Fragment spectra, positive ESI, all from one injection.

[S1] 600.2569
600.2572:999 <C28H35FN7O7+ precursor>
583.2301:40 <C28H32FN6O7+>
582.2463:28 <C28H33FN7O6+>
554.2538:8 <C27H33FN7O5+>
540.2327:8
500.1568:15 <C23H23FN5O7+>
499.1725:9 <C23H24FN6O6+>
483.2150:20
483.1490:14
482.1465:114 <C23H21FN5O6+>
455.1570:13
454.1514:43
401.1449:9
400.1408:98 <C19H19FN5O4+>
383.1148:21 <C19H16FN4O4+>
355.1430:11
337.1328:10
332.0667:11 <C18H10N3O4+>
318.0511:13
314.0568:9
285.0540:11
237.0323:8
Result: Best formula C28H34FN7O7 as [M+H]+; not identified further. Observed at 36 s.

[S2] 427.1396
274.0745:37
256.0639:41 <C11H14NO4S+>
232.0640:67 <C9H14NO4S+>
186.0584:101 <C8H12NO2S+>
176.0377:57 <C6H10NO3S+>
169.0319:68 <C8H9O2S+>
160.0428:68 <C6H10NO2S+>
144.0656:575 <C6H10NO3+>
136.0619:999 <C5H6N5+>
134.0271:90 <C4H8NO2S+>
118.0322:45 <C4H8NOS+>
Result: Likely formula C16H22N6O6S ([M+H]+, ion C16H23N6O6S+). Likely class: 5'-deoxyribonucleosides. Observed at 36 s.
Candidates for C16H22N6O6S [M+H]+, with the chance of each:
0.21 CC(=O)NC(CCSCC1OC(n2cnc3c(N)ncnc32)C(O)C1O)C(=O)O (in silico)
0.79 not listed

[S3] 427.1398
274.0745:41 <C11H16NO5S+>
256.0639:45 <C11H14NO4S+>
232.0640:70 <C9H14NO4S+>
228.0690:31
186.0585:112 <C8H12NO2S+>
176.0377:61 <C6H10NO3S+>
169.0319:67 <C8H9O2S+>
160.0428:64 <C6H10NO2S+>
144.0656:611 <C6H10NO3+>
136.0619:999 <C5H6N5+>
134.0271:90 <C4H8NO2S+>
118.0322:51 <C4H8NOS+>
Result: Likely formula C16H22N6O6S ([M+H]+, ion C16H23N6O6S+). Observed at 47 s.
Candidates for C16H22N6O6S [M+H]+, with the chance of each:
0.21 CC(=O)NC(CCSCC1OC(n2cnc3c(N)ncnc32)C(O)C1O)C(=O)O (in silico)
0.79 not listed

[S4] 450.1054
450.1057:684 <C16H21N5NaO7S+ precursor>
314.0671:222 <C11H17NNaO6S+>
296.0566:229 <C11H15NNaO5S+>
198.0196:82
166.0475:56 <C6H9NNaO3+>
159.0279:999
Result: Likely formula C16H21N5O7S ([M+Na]+, ion C16H21N5NaO7S+). Likely class: 5'-deoxyribonucleosides. Observed at 50 s.
Candidates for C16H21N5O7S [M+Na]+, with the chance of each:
0.10 CC(=O)NC(CCSCC1OC(n2cnc3c(O)ncnc32)C(O)C1O)C(=O)O (in silico)
0.90 not listed

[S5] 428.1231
274.0744:40
256.0638:50 <C11H14NO4S+>
232.0639:90 <C9H14NO4S+>
228.0690:35
214.0533:38
186.0584:157 <C8H12NO2S+>
176.0376:83 <C6H10NO3S+>
169.0318:97 <C8H9O2S+>
160.0427:84 <C6H10NO2S+>
145.0688:37
144.0656:999 <C6H10NO3+>
137.0459:50 <C5H5N4O+>
134.0270:144 <C4H8NO2S+>
118.0321:62 <C4H8NOS+>
Result: Likely formula C16H21N5O7S ([M+H]+, ion C16H22N5O7S+). Likely class: 5'-deoxyribonucleosides. Observed at 55 s.
Candidates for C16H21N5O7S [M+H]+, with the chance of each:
0.22 CC(=O)NC(CCSCC1OC(n2cnc3c(O)ncnc32)C(O)C1O)C(=O)O (in silico)
0.78 not listed

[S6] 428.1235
274.0745:37
256.0638:46 <C11H14NO4S+>
232.0639:84 <C9H14NO4S+>
228.0690:35
214.0533:36
186.0584:150 <C8H12NO2S+>
176.0377:83 <C6H10NO3S+>
169.0319:93 <C8H9O2S+>
160.0428:80 <C6H10NO2S+>
145.0688:35
144.0656:999 <C6H10NO3+>
137.0459:52 <C5H5N4O+>
134.0271:144 <C4H8NO2S+>
118.0322:64 <C4H8NOS+>
Result: Likely formula C16H21N5O7S ([M+H]+, ion C16H22N5O7S+). Likely class: 5'-deoxyribonucleosides. Observed at 60 s.
Candidates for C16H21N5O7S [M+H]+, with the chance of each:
0.22 CC(=O)NC(CCSCC1OC(n2cnc3c(O)ncnc32)C(O)C1O)C(=O)O (in silico)
0.78 not listed

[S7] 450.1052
450.1058:714 <C16H21N5NaO7S+ precursor>
314.0671:237 <C11H17NNaO6S+>
296.0566:219 <C11H15NNaO5S+>
198.0197:65
166.0477:52 <C6H9NNaO3+>
159.0279:999
Result: Likely formula C16H21N5O7S ([M+Na]+, ion C16H21N5NaO7S+). Observed at 61 s.
Candidates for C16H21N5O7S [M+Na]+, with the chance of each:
0.10 CC(=O)NC(CCSCC1OC(n2cnc3c(O)ncnc32)C(O)C1O)C(=O)O (in silico)
0.90 not listed

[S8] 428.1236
274.0745:42 <C11H16NO5S+>
256.0640:50 <C11H14NO4S+>
232.0640:91 <C9H14NO4S+>
228.0690:34
214.0534:35
186.0585:156 <C8H12NO2S+>
176.0378:83 <C6H10NO3S+>
169.0319:103 <C8H9O2S+>
160.0428:87 <C6H10NO2S+>
145.0689:35
144.0656:999 <C6H10NO3+>
137.0459:46 <C5H5N4O+>
134.0271:140 <C4H8NO2S+>
118.0322:60 <C4H8NOS+>
Result: Likely formula C16H21N5O7S ([M+H]+, ion C16H22N5O7S+). Likely class: 5'-deoxyribonucleosides. Observed at 65 s.
Candidates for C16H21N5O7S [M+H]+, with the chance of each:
0.22 CC(=O)NC(CCSCC1OC(n2cnc3c(O)ncnc32)C(O)C1O)C(=O)O (in silico)
0.78 not listed

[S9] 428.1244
256.0640:50 <C11H14NO4S+>
232.0641:87 <C9H14NO4S+>
228.0692:36
214.0535:42 <C9H12NO3S+>
186.0585:158 <C8H12NO2S+>
176.0379:70 <C6H10NO3S+>
169.0320:107 <C8H9O2S+>
160.0429:100 <C6H10NO2S+>
145.0689:35
144.0657:999 <C6H10NO3+>
137.0460:57 <C5H5N4O+>
134.0272:143 <C4H8NO2S+>
118.0323:62 <C4H8NOS+>
Result: Likely formula C16H21N5O7S ([M+H]+, ion C16H22N5O7S+). Likely class: 5'-deoxyribonucleosides. Observed at 70 s.
Candidates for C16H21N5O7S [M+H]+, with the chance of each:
0.22 CC(=O)NC(CCSCC1OC(n2cnc3c(O)ncnc32)C(O)C1O)C(=O)O (in silico)
0.78 not listed

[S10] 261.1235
261.1235:999 <C14H17N2O3+ precursor>
243.1341:36
233.1286:101 <C13H17N2O2+>
219.1341:17
202.1270:51
201.1234:367
165.1024:50 <C9H13N2O+>
155.0816:93 <C7H11N2O2+>
154.0863:50 <C8H12NO2+>
154.0738:18
147.0441:40 <C9H7O2+>
138.0914:25 <C8H12NO+>
137.1074:23 <C8H13N2+>
137.0791:21
136.0758:502 <C8H10NO+>
119.1180:37
112.0394:18
107.0492:76 <C7H7O+>
102.0914:186 <C5H12NO+>
100.0394:99 <C4H6NO2+>
Result: [M+H]+ of C14H16N2O3: cyclo(tyrosyl-prolyl), O=C1NC(Cc2ccc(O)cc2)C(=O)N2CCCC12, or an isomer much like it. Likely class: Carboxylic acids and derivatives. Observed at 94 s.
Candidates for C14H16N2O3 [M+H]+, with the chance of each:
0.50 cyclo(tyrosyl-prolyl), O=C1NC(Cc2ccc(O)cc2)C(=O)N2CCCC12
0.50 not listed

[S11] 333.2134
333.2136:475 <C14H29N4O5+ precursor>
292.0022:32
248.0117:31
216.1068:34
215.1030:999 <C9H15N2O4+>
201.1235:145
119.1181:356 <C5H15N2O+>
102.0915:210 <C5H12NO+>
100.0394:66 <C4H6NO2+>
Result: Likely formula C14H28N4O5 ([M+H]+, ion C14H29N4O5+). Observed at 104 s.
Candidates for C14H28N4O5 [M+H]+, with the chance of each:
0.18 NCCCCCN(O)C(=O)CCC(=O)NCCCCC[N+](=O)[O-] (in silico)
0.82 not listed

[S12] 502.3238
502.3242:999 <C23H44N5O7+ precursor>
385.2447:59 <C18H33N4O5+>
384.2132:61 <C18H30N3O6+>
369.2499:28
318.2027:157 <C14H28N3O5+>
304.2429:74
303.2394:842 <C14H31N4O3+>
285.1448:181 <C13H21N2O5+>
267.1342:77 <C13H19N2O4+>
201.1235:86
200.0919:223 <C9H14NO4+>
185.1287:152 <C9H17N2O2+>
182.0814:28
168.1021:38 <C9H14NO2+>
100.0758:36 <C5H10NO+>
Result: Likely formula C23H43N5O7 ([M+H]+, ion C23H44N5O7+). Observed at 114 s.

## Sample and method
Organism: Streptomyces sp.
Instrument: Q Exactive
Preparation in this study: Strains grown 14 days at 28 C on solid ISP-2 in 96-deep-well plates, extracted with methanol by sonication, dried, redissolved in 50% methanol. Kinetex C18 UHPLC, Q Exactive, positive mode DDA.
Medium: ISP-2 agar
Time: 14 days
Material: culture extract
Method: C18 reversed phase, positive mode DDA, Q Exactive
Extract: methanol
Title: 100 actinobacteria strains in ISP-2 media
Tags: Streptomyces, Natural Products, Actinobacteria
Repository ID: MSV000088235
